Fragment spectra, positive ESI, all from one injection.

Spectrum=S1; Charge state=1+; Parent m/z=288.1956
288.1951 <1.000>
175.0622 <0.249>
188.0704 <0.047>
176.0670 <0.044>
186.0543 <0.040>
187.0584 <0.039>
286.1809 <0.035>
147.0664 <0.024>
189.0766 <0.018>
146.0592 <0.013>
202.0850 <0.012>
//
The ion is C18H26NO2+. Class: Quinolines and derivatives. Estimated probability 1.00. tR 426 s.
Assigned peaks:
- m/z 146.0592 C9H8NO+ loss of C9H18O
- m/z 175.0622 C10H9NO2+•
- m/z 188.0704 C11H10NO2+ loss of C7H16
- m/z 202.0850 C12H12NO2+ loss of C6H14
- m/z 288.1951 precursor

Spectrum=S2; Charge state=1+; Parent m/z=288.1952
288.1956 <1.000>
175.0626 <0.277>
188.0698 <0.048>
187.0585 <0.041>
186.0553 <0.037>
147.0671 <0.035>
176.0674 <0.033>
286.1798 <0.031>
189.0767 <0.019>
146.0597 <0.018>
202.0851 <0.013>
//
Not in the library, but it fragments like 2-heptyl-3-hydroxy-4(1H)-Quinolone (CCCCCCCc1[nH]c2ccccc2c(=O)c1O) offset by +28.0313 = +C2H4. That gives C18H25NO2 ([M+H]+). The link is tentative. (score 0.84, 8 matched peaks). tR 422 s.
Assigned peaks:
- m/z 146.0597 C9H8NO+ loss of C9H18O
- m/z 147.0671 C9H9NO+•
- m/z 175.0626 C10H9NO2+•
- m/z 188.0698 C11H10NO2+ loss of C7H16
- m/z 202.0851 C12H12NO2+ loss of C6H14
- m/z 288.1956 precursor

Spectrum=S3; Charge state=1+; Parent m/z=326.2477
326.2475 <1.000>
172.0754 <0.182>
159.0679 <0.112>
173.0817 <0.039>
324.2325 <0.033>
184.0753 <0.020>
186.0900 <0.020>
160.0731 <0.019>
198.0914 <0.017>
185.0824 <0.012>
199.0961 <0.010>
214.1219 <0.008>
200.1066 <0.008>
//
C22H32NO+; most likely C22H31NO as [M+H]+. No structure assigned. Class: Quinolines and derivatives. Estimated probability 0.97. tR 447 s.
Assigned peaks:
- m/z 159.0679 C10H9NO+•
- m/z 172.0754 C11H10NO+ loss of C11H22
- m/z 184.0753 C12H10NO+ loss of C10H22
- m/z 198.0914 C13H12NO+ loss of C9H20
- m/z 200.1066 C13H14NO+ loss of C9H18
- m/z 214.1219 C14H16NO+ loss of C8H16
- m/z 326.2475 precursor
Structure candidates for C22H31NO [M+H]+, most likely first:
- 0.30 2-[(E)-tridec-4-enyl]-1H-quinolin-4-one, CCCCCCCCC=CCCCc1cc(=O)c2ccccc2[nH]1
- 0.70 not listed

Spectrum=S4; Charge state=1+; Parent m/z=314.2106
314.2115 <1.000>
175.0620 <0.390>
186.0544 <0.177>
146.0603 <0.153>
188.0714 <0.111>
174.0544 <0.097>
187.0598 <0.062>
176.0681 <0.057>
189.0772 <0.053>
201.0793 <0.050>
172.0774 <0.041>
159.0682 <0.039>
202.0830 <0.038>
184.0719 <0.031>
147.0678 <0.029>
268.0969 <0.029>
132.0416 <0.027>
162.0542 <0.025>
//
C20H28NO2+; most likely C20H27NO2 as [M+H]+. No structure assigned. Estimated probability 0.92. tR 441 s.
Assigned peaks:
- m/z 146.0603 C9H8NO+ loss of C11H20O
- m/z 162.0542 C9H8NO2+ loss of C11H20
- m/z 174.0544 C10H8NO2+ loss of C10H20
- m/z 175.0620 C10H9NO2+•
- m/z 186.0544 C11H8NO2+ loss of C9H20
- m/z 314.2115 precursor
Structure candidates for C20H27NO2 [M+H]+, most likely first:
- 0.15 CCCCCCCCCC=Cc1cc(=O)c2ccccc2n1O (in silico)
- 0.85 not listed

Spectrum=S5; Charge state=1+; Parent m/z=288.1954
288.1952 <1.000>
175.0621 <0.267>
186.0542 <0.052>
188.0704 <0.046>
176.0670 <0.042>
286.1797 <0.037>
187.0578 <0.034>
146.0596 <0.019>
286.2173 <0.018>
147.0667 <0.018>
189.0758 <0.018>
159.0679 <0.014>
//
The ion is C18H26NO2+. Class: Quinolines and derivatives. Estimated probability 1.00. tR 404 s.
Assigned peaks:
- m/z 146.0596 C9H8NO+ loss of C9H18O
- m/z 175.0621 C10H9NO2+•
- m/z 188.0704 C11H10NO2+ loss of C7H16
- m/z 288.1952 precursor

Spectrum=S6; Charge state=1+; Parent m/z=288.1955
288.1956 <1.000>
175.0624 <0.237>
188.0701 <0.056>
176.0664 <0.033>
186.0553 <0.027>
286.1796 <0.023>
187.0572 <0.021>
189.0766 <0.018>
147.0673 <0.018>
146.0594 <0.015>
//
The ion is C18H26NO2+. Class: Quinolines and derivatives. Estimated probability 1.00. tR 401 s.
Assigned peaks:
- m/z 146.0594 C9H8NO+ loss of C9H18O
- m/z 175.0624 C10H9NO2+•
- m/z 188.0701 C11H10NO2+ loss of C7H16
- m/z 288.1956 precursor

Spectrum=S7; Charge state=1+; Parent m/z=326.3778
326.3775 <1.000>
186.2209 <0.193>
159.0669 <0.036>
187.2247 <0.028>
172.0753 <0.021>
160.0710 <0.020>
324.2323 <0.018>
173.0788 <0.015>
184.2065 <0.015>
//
Didecyl-dimethylammonium, CCCCCCCCCC[N+](C)(C)CCCCCCCCCC or a close isomer (C22H48N, [M]+). Class: Organonitrogen compounds. Estimated probability 0.98. tR 414 s.
Assigned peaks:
- m/z 184.2065 C12H26N+ loss of C10H22
- m/z 186.2209 C12H28N+ loss of C10H20
- m/z 326.3775 precursor
Structure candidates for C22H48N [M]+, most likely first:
- 0.98 Didecyl-dimethylammonium, CCCCCCCCCC[N+](C)(C)CCCCCCCCCC
- 0.02 not listed

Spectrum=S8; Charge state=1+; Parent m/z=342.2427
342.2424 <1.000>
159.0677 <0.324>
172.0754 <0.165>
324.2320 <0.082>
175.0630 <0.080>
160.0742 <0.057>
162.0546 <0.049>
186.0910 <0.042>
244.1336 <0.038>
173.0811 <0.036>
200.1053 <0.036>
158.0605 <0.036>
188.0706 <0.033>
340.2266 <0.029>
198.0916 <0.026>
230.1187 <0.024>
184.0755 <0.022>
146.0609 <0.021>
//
Level 3: related to the [M+H]+ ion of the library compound, CCCCCC=CCc1c(C)c(O)c2ccccc2[n+]1[O-], with +C4H8 (+56.0626 Da). That gives C22H31NO2 ([M+H]+). The scaffold is a hypothesis. tR 443 s.
Assigned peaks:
- m/z 158.0605 C10H8NO+ loss of C12H24O
- m/z 159.0677 C10H9NO+•
- m/z 162.0546 C9H8NO2+ loss of C13H24
- m/z 172.0754 C11H10NO+ loss of C11H22O
- m/z 175.0630 C10H9NO2+•
- m/z 184.0755 C12H10NO+ loss of C10H22O
- m/z 186.0910 C12H12NO+ loss of C10H20O
- m/z 188.0706 C11H10NO2+ loss of C11H22
- m/z 198.0916 C13H12NO+ loss of C9H20O
- m/z 244.1336 C15H18NO2+ loss of C7H14
- m/z 324.2320 C22H30NO+ loss of H2O
- m/z 342.2424 precursor

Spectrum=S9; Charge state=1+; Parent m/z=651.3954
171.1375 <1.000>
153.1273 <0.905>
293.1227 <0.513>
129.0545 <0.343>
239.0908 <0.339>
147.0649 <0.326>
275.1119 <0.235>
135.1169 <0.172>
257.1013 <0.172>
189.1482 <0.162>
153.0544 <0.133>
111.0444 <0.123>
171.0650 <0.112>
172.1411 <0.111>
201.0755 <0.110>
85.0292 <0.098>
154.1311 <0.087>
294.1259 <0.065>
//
C32H59O13+; most likely C32H58O13 as [M+H]+. No structure assigned. Class: Fatty Acyls. Estimated probability 1.00. tR 402 s.
Assigned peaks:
- m/z 85.0292 C4H5O2+
- m/z 111.0444 C6H7O2+
- m/z 129.0545 C6H9O3+
- m/z 135.1169 C10H15+
- m/z 147.0649 C6H11O4+
- m/z 153.0544 C8H9O3+
- m/z 153.1273 C10H17O+
- m/z 171.0650 C8H11O4+
- m/z 171.1375 C10H19O2+
- m/z 189.1482 C10H21O3+
- m/z 201.0755 C9H13O5+
- m/z 239.0908 C12H15O5+
- m/z 257.1013 C12H17O6+
- m/z 275.1119 C12H19O7+
- m/z 293.1227 C12H21O8+
Structure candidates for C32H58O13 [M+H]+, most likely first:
- 0.49 Rha-Rha-C10-C10, CCCCCCCC(CC(=O)O)OC(=O)CC(CCCCCCC)OC1OC(C)C(O)C(O)C1OC1OC(C)C(O)C(O)C1O
- 0.08 CCCCCCCC(CC(=O)O)OC(=O)CC(CCCCCCC)OC1OC(C)C(O)C(OC2OC(C)C(O)C(O)C2O)C1O
- 0.43 not listed

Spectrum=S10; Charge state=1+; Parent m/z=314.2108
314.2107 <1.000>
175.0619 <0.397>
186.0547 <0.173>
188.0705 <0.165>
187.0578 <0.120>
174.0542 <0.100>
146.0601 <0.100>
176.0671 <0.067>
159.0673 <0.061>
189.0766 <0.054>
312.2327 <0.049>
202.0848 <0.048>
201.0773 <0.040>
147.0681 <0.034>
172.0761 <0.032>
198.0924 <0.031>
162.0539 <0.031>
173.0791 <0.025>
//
C20H28NO2+; most likely C20H27NO2 as [M+H]+. No structure assigned. Class: Quinolines and derivatives. Estimated probability 0.94. tR 421 s.
Assigned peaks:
- m/z 146.0601 C9H8NO+ loss of C11H20O
- m/z 159.0673 C10H9NO+•
- m/z 162.0539 C9H8NO2+ loss of C11H20
- m/z 172.0761 C11H10NO+ loss of C9H18O
- m/z 174.0542 C10H8NO2+ loss of C10H20
- m/z 175.0619 C10H9NO2+•
- m/z 186.0547 C11H8NO2+ loss of C9H20
- m/z 188.0705 C11H10NO2+ loss of C9H18
- m/z 201.0773 C12H11NO2+•
- m/z 314.2107 precursor
Structure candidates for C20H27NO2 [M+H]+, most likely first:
- 0.15 CCCCCCCCCC=Cc1cc(=O)c2ccccc2n1O (in silico)
- 0.85 not listed

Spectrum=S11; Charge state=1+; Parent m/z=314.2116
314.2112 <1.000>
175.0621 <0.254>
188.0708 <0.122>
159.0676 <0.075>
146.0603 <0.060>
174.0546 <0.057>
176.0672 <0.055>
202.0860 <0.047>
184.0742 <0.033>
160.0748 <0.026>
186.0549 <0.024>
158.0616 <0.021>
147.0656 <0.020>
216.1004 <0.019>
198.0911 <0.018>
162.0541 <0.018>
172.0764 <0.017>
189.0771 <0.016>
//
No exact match. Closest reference: a known compound, CCCCCCCCC=CCc1[nH]c2ccccc2c(=O)c1C ([M+H]+ 312.2322), shifted by +1.9793 (+O -CH2). That gives C20H27NO2 ([M+H]+). The formula is firmer than the structure. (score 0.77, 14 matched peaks). tR 410 s.
Assigned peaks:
- m/z 146.0603 C9H8NO+ loss of C11H20O
- m/z 174.0546 C10H8NO2+ loss of C10H20
- m/z 175.0621 C10H9NO2+•
- m/z 186.0549 C11H8NO2+ loss of C9H20
- m/z 188.0708 C11H10NO2+ loss of C9H18
- m/z 198.0911 C13H12NO+ loss of C7H16O
- m/z 202.0860 C12H12NO2+ loss of C8H16
- m/z 216.1004 C13H14NO2+ loss of C7H14
- m/z 314.2112 precursor

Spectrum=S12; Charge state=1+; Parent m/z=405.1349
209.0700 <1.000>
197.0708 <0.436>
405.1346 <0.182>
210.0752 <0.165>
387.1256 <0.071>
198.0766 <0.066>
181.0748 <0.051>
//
C21H23ClFN2O3+ fits the precursor and fragments; [M+H]+ of C21H22ClFN2O3. Structure not assigned. tR 412 s.
Assigned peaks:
- m/z 181.0748 C12H9N2+
- m/z 209.0700 C13H9N2O+ loss of C8H14ClFO2
- m/z 387.1256 C21H21ClFN2O2+ loss of H2O
- m/z 405.1346 precursor

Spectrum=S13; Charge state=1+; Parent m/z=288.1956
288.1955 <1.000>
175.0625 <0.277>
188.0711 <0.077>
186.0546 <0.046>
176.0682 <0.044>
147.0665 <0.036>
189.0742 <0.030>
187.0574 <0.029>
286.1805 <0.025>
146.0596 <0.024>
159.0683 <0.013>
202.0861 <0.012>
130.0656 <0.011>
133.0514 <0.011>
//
The ion is C18H26NO2+. Class: Quinolines and derivatives. Estimated probability 1.00. tR 440 s.
Assigned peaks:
- m/z 130.0656 C9H8N+ loss of C9H18O2
- m/z 146.0596 C9H8NO+ loss of C9H18O
- m/z 175.0625 C10H9NO2+•
- m/z 188.0711 C11H10NO2+ loss of C7H16
- m/z 202.0861 C12H12NO2+ loss of C6H14
- m/z 288.1955 precursor

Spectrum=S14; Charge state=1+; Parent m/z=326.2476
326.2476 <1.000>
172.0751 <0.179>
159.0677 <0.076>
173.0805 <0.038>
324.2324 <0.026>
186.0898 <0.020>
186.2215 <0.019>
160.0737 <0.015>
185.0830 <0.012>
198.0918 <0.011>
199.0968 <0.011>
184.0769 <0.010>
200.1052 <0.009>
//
C22H32NO+; most likely C22H31NO as [M+H]+. No structure assigned. Estimated probability 0.97. tR 445 s.
Assigned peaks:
- m/z 159.0677 C10H9NO+•
- m/z 172.0751 C11H10NO+ loss of C11H22
- m/z 198.0918 C13H12NO+ loss of C9H20
- m/z 326.2476 precursor
Structure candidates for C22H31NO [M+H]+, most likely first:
- 0.30 2-[(E)-tridec-4-enyl]-1H-quinolin-4-one, CCCCCCCCC=CCCCc1cc(=O)c2ccccc2[nH]1
- 0.70 not listed

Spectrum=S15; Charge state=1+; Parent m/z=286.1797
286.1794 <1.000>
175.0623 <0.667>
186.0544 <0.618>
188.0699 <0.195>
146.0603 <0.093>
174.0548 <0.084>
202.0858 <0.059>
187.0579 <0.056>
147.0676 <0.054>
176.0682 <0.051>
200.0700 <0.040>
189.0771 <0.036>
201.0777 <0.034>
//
C18H24NO2+; most likely C18H23NO2 as [M+H]+. No structure assigned. Class: Quinolines and derivatives. Estimated probability 0.97. tR 409 s.
Assigned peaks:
- m/z 146.0603 C9H8NO+ loss of C9H16O
- m/z 174.0548 C10H8NO2+ loss of C8H16
- m/z 175.0623 C10H9NO2+•
- m/z 186.0544 C11H8NO2+ loss of C7H16
- m/z 188.0699 C11H10NO2+ loss of C7H14
- m/z 200.0700 C12H10NO2+ loss of C6H14
- m/z 202.0858 C12H12NO2+ loss of C6H12
- m/z 286.1794 precursor
Structure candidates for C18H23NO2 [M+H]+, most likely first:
- 0.30 1-hydroxy-2-(non-1-en-1-yl)quinolin-4-one, CCCCCCCC=Cc1cc(=O)c2ccccc2n1O
- 0.12 CCCCCCCC=Cc1[nH]c2ccccc2c(=O)c1O (in silico)
- 0.58 not listed

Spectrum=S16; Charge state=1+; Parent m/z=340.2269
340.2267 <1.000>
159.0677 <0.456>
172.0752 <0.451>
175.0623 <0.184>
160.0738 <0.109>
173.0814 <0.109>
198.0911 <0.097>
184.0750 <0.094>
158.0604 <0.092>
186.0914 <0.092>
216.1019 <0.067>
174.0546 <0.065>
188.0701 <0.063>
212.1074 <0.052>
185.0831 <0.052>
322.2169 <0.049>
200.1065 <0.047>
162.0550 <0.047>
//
Level 3: related to the [M+H]+ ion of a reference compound, CCCCCC=CCc1c(C)c(O)c2ccccc2[n+]1[O-], with +C4H6 (+54.0470 Da). So [M+H]+ of C22H29NO2. The link is tentative. tR 416 s.
Assigned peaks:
- m/z 158.0604 C10H8NO+ loss of C12H22O
- m/z 159.0677 C10H9NO+•
- m/z 162.0550 C9H8NO2+ loss of C13H22
- m/z 172.0752 C11H10NO+ loss of C11H20O
- m/z 174.0546 C10H8NO2+ loss of C12H22
- m/z 175.0623 C10H9NO2+•
- m/z 184.0750 C12H10NO+ loss of C10H20O
- m/z 185.0831 C12H11NO+•
- m/z 186.0914 C12H12NO+ loss of C10H18O
- m/z 188.0701 C11H10NO2+ loss of C11H20
- m/z 198.0911 C13H12NO+ loss of C9H18O
- m/z 200.1065 C13H14NO+ loss of C9H16O
- m/z 212.1074 C14H14NO+ loss of C8H16O
- m/z 216.1019 C13H14NO2+ loss of C9H16
- m/z 322.2169 C22H28NO+ loss of H2O
- m/z 340.2267 precursor

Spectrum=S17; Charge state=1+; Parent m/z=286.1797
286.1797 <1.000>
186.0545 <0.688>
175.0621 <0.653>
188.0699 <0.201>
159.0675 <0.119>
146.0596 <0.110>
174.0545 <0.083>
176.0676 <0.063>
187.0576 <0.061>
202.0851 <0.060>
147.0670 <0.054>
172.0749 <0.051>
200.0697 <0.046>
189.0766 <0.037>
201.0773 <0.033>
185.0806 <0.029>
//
C18H24NO2+; most likely C18H23NO2 as [M+H]+. No structure assigned. Class: Quinolines and derivatives. Estimated probability 0.96. tR 407 s.
Assigned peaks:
- m/z 146.0596 C9H8NO+ loss of C9H16O
- m/z 159.0675 C10H9NO+•
- m/z 172.0749 C11H10NO+ loss of C7H14O
- m/z 174.0545 C10H8NO2+ loss of C8H16
- m/z 175.0621 C10H9NO2+•
- m/z 186.0545 C11H8NO2+ loss of C7H16
- m/z 188.0699 C11H10NO2+ loss of C7H14
- m/z 200.0697 C12H10NO2+ loss of C6H14
- m/z 202.0851 C12H12NO2+ loss of C6H12
- m/z 286.1797 precursor
Structure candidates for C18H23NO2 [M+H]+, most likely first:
- 0.30 1-hydroxy-2-(non-1-en-1-yl)quinolin-4-one, CCCCCCCC=Cc1cc(=O)c2ccccc2n1O
- 0.12 CCCCCCCC=Cc1[nH]c2ccccc2c(=O)c1O (in silico)
- 0.58 not listed

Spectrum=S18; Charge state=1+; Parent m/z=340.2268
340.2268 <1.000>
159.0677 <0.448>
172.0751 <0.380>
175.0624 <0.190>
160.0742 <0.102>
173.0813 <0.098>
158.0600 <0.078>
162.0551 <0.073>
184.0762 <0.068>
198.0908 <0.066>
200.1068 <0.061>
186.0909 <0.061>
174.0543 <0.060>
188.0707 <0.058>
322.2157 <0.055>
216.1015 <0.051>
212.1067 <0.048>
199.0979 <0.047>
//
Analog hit: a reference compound | CCCCCC=CCc1c(C)c(O)c2ccccc2[n+]1[O-] | [M+H]+ | delta +54.0470 | +C4H6. Formula C22H29NO2, [M+H]+. The link is tentative. tR 413 s.
Assigned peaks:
- m/z 158.0600 C10H8NO+ loss of C12H22O
- m/z 159.0677 C10H9NO+•
- m/z 162.0551 C9H8NO2+ loss of C13H22
- m/z 172.0751 C11H10NO+ loss of C11H20O
- m/z 174.0543 C10H8NO2+ loss of C12H22
- m/z 175.0624 C10H9NO2+•
- m/z 184.0762 C12H10NO+ loss of C10H20O
- m/z 186.0909 C12H12NO+ loss of C10H18O
- m/z 188.0707 C11H10NO2+ loss of C11H20
- m/z 198.0908 C13H12NO+ loss of C9H18O
- m/z 199.0979 C13H13NO+•
- m/z 200.1068 C13H14NO+ loss of C9H16O
- m/z 212.1067 C14H14NO+ loss of C8H16O
- m/z 216.1015 C13H14NO2+ loss of C9H16
- m/z 322.2157 C22H28NO+ loss of H2O
- m/z 340.2268 precursor

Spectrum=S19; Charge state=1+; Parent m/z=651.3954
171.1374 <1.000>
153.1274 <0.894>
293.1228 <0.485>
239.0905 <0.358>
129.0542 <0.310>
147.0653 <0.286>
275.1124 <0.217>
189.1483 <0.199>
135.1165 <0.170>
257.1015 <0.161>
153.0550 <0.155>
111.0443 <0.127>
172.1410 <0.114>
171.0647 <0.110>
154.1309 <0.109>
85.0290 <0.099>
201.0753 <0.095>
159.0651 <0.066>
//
C32H59O13+; most likely C32H58O13 as [M+H]+. No structure assigned. Class: Fatty Acyls. Estimated probability 1.00. tR 403 s.
Assigned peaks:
- m/z 85.0290 C4H5O2+
- m/z 111.0443 C6H7O2+
- m/z 129.0542 C6H9O3+
- m/z 135.1165 C10H15+
- m/z 147.0653 C6H11O4+
- m/z 153.0550 C8H9O3+
- m/z 153.1274 C10H17O+
- m/z 159.0651 C7H11O4+
- m/z 171.0647 C8H11O4+
- m/z 171.1374 C10H19O2+
- m/z 189.1483 C10H21O3+
- m/z 201.0753 C9H13O5+
- m/z 239.0905 C12H15O5+
- m/z 257.1015 C12H17O6+
- m/z 275.1124 C12H19O7+
- m/z 293.1228 C12H21O8+
Structure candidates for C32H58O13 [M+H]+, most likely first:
- 0.49 Rha-Rha-C10-C10, CCCCCCCC(CC(=O)O)OC(=O)CC(CCCCCCC)OC1OC(C)C(O)C(O)C1OC1OC(C)C(O)C(O)C1O
- 0.08 CCCCCCCC(CC(=O)O)OC(=O)CC(CCCCCCC)OC1OC(C)C(O)C(OC2OC(C)C(O)C(O)C2O)C1O
- 0.43 not listed

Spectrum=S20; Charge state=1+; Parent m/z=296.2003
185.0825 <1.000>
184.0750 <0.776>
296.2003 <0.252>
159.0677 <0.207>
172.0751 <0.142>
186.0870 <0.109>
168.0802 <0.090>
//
The ion is best explained as C20H26NO+. tR 396 s.
Assigned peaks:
- m/z 159.0677 C10H9NO+•
- m/z 168.0802 C12H10N+ loss of C8H16O
- m/z 172.0751 C11H10NO+ loss of C9H16
- m/z 184.0750 C12H10NO+ loss of C8H16
- m/z 185.0825 C12H11NO+•
- m/z 296.2003 precursor

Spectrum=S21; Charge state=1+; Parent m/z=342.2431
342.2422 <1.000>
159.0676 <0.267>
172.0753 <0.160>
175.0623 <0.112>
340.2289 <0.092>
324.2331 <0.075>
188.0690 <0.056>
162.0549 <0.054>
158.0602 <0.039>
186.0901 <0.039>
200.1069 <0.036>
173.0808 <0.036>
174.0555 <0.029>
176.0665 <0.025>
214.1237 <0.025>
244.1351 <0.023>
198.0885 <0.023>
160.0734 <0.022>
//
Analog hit: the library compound | CCCCCC=CCc1c(C)c(O)c2ccccc2[n+]1[O-] | [M+H]+ | delta +56.0626 | +C4H8. Ion C22H32NO2+, neutral C22H31NO2. The scaffold is a hypothesis. tR 440 s.
Assigned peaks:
- m/z 158.0602 C10H8NO+ loss of C12H24O
- m/z 159.0676 C10H9NO+•
- m/z 162.0549 C9H8NO2+ loss of C13H24
- m/z 172.0753 C11H10NO+ loss of C11H22O
- m/z 174.0555 C10H8NO2+ loss of C12H24
- m/z 175.0623 C10H9NO2+•
- m/z 186.0901 C12H12NO+ loss of C10H20O
- m/z 200.1069 C13H14NO+ loss of C9H18O
- m/z 324.2331 C22H30NO+ loss of H2O
- m/z 342.2422 precursor

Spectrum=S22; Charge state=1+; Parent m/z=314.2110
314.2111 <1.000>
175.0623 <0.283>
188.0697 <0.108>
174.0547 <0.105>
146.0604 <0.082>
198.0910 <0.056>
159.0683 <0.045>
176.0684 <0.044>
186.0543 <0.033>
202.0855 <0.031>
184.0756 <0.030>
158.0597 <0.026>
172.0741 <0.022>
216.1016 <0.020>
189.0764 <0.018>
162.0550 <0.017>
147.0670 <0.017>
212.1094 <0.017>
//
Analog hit: a known compound | CCCCCCCCC=CCc1[nH]c2ccccc2c(=O)c1C | [M+H]+ | delta +1.9793 | +O -CH2. Ion C20H28NO2+, neutral C20H27NO2. The scaffold is a hypothesis. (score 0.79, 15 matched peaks). tR 411 s.
Assigned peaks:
- m/z 146.0604 C9H8NO+ loss of C11H20O
- m/z 174.0547 C10H8NO2+ loss of C10H20
- m/z 175.0623 C10H9NO2+•
- m/z 184.0756 C12H10NO+ loss of C8H18O
- m/z 186.0543 C11H8NO2+ loss of C9H20
- m/z 188.0697 C11H10NO2+ loss of C9H18
- m/z 198.0910 C13H12NO+ loss of C7H16O
- m/z 202.0855 C12H12NO2+ loss of C8H16
- m/z 216.1016 C13H14NO2+ loss of C7H14
- m/z 314.2111 precursor

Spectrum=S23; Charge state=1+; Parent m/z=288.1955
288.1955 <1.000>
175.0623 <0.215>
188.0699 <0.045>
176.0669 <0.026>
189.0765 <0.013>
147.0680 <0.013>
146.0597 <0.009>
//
The ion is C18H26NO2+. Estimated probability 1.00. tR 395 s.
Assigned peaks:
- m/z 146.0597 C9H8NO+ loss of C9H18O
- m/z 175.0623 C10H9NO2+•
- m/z 188.0699 C11H10NO2+ loss of C7H16
- m/z 288.1955 precursor

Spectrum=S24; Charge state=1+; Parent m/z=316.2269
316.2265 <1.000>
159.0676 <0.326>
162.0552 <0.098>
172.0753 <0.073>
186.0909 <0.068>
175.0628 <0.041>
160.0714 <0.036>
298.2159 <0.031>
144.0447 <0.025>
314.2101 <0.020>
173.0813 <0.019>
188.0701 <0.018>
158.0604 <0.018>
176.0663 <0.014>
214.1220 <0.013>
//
C20H30NO2+; most likely C20H29NO2 as [M+H]+. No structure assigned. Class: Quinolines and derivatives. Estimated probability 0.99. tR 425 s.
Assigned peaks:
- m/z 144.0447 C9H6NO+ loss of C11H24O
- m/z 158.0604 C10H8NO+ loss of C10H22O
- m/z 159.0676 C10H9NO+•
- m/z 162.0552 C9H8NO2+ loss of C11H22
- m/z 172.0753 C11H10NO+ loss of C9H20O
- m/z 175.0628 C10H9NO2+•
- m/z 186.0909 C12H12NO+ loss of C8H18O
- m/z 188.0701 C11H10NO2+ loss of C9H20
- m/z 214.1220 C14H16NO+ loss of C6H14O
- m/z 298.2159 C20H28NO+ loss of H2O
- m/z 316.2265 precursor
Structure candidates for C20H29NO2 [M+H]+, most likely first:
- 0.47 1-hydroxy-2-undecylquinolin-4-one, CCCCCCCCCCCc1cc(=O)c2ccccc2n1O
- 0.53 not listed

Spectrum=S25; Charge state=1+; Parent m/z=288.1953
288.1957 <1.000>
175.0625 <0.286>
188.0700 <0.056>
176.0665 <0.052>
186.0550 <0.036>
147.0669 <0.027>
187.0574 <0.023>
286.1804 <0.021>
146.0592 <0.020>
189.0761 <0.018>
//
The ion is C18H26NO2+. Class: Quinolines and derivatives. Estimated probability 1.00. tR 403 s.
Assigned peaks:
- m/z 146.0592 C9H8NO+ loss of C9H18O
- m/z 175.0625 C10H9NO2+•
- m/z 188.0700 C11H10NO2+ loss of C7H16
- m/z 288.1957 precursor

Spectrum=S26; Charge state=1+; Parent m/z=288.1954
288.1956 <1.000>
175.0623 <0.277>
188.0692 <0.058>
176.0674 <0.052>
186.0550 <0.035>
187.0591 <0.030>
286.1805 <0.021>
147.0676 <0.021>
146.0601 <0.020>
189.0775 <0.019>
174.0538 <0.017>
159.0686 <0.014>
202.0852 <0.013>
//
The ion is C18H26NO2+. Class: Quinolines and derivatives. Estimated probability 1.00. tR 442 s.
Assigned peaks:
- m/z 146.0601 C9H8NO+ loss of C9H18O
- m/z 174.0538 C10H8NO2+ loss of C8H18
- m/z 175.0623 C10H9NO2+•
- m/z 202.0852 C12H12NO2+ loss of C6H14
- m/z 288.1956 precursor

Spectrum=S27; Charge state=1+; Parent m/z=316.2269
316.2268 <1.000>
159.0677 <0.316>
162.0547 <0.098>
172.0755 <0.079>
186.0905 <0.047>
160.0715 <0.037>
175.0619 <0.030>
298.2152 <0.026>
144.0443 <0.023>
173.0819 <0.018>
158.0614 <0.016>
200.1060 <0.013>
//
C20H30NO2+; most likely C20H29NO2 as [M+H]+. No structure assigned. Class: Quinolines and derivatives. Estimated probability 0.99. tR 427 s.
Assigned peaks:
- m/z 144.0443 C9H6NO+ loss of C11H24O
- m/z 159.0677 C10H9NO+•
- m/z 162.0547 C9H8NO2+ loss of C11H22
- m/z 172.0755 C11H10NO+ loss of C9H20O
- m/z 186.0905 C12H12NO+ loss of C8H18O
- m/z 200.1060 C13H14NO+ loss of C7H16O
- m/z 298.2152 C20H28NO+ loss of H2O
- m/z 316.2268 precursor
Structure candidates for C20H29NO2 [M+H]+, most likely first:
- 0.47 1-hydroxy-2-undecylquinolin-4-one, CCCCCCCCCCCc1cc(=O)c2ccccc2n1O
- 0.53 not listed

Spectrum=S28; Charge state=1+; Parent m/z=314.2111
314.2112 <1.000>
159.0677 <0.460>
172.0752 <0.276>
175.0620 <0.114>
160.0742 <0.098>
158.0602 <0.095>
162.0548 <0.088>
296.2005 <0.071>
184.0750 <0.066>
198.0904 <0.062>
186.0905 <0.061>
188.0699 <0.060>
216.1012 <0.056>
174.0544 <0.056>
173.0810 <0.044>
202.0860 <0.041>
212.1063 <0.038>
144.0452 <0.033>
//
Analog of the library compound (CCCCCC=CCc1c(C)c(O)c2ccccc2[n+]1[O-]); mass difference +28.0313, +C2H4. Likely C20H27NO2, observed as [M+H]+. The scaffold is a hypothesis. tR 395 s.
Assigned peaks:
- m/z 158.0602 C10H8NO+ loss of C10H20O
- m/z 159.0677 C10H9NO+•
- m/z 162.0548 C9H8NO2+ loss of C11H20
- m/z 172.0752 C11H10NO+ loss of C9H18O
- m/z 174.0544 C10H8NO2+ loss of C10H20
- m/z 175.0620 C10H9NO2+•
- m/z 184.0750 C12H10NO+ loss of C8H18O
- m/z 186.0905 C12H12NO+ loss of C8H16O
- m/z 188.0699 C11H10NO2+ loss of C9H18
- m/z 198.0904 C13H12NO+ loss of C7H16O
- m/z 202.0860 C12H12NO2+ loss of C8H16
- m/z 212.1063 C14H14NO+ loss of C6H14O
- m/z 216.1012 C13H14NO2+ loss of C7H14
- m/z 296.2005 C20H26NO+ loss of H2O
- m/z 314.2112 precursor

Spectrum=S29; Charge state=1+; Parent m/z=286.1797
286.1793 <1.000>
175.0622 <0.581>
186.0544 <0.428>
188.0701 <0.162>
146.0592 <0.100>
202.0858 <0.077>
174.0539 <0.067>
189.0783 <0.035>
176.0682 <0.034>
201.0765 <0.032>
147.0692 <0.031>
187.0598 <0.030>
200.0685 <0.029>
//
C18H24NO2+; most likely C18H23NO2 as [M+H]+. No structure assigned. Class: Quinolines and derivatives. Estimated probability 0.96. tR 429 s.
Assigned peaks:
- m/z 146.0592 C9H8NO+ loss of C9H16O
- m/z 174.0539 C10H8NO2+ loss of C8H16
- m/z 175.0622 C10H9NO2+•
- m/z 186.0544 C11H8NO2+ loss of C7H16
- m/z 188.0701 C11H10NO2+ loss of C7H14
- m/z 202.0858 C12H12NO2+ loss of C6H12
- m/z 286.1793 precursor
Structure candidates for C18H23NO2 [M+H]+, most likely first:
- 0.30 1-hydroxy-2-(non-1-en-1-yl)quinolin-4-one, CCCCCCCC=Cc1cc(=O)c2ccccc2n1O
- 0.12 CCCCCCCC=Cc1[nH]c2ccccc2c(=O)c1O (in silico)
- 0.58 not listed

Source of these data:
Source: Pseudomonas aeruginosa
MS platform: impact
Preparation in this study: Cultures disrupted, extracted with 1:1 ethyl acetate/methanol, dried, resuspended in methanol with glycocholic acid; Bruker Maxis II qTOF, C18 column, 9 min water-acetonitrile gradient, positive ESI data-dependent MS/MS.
Sample metadata: medium: Romling artificial sputum medium; setting: static 24-well plate, 37 C; strain: PAO1; porcine gastric mucin % w/v: 0.5; time: 72 h
Study: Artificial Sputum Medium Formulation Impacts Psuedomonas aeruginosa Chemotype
Keywords: artificial sputum medium, ASM, Biofilm
Repository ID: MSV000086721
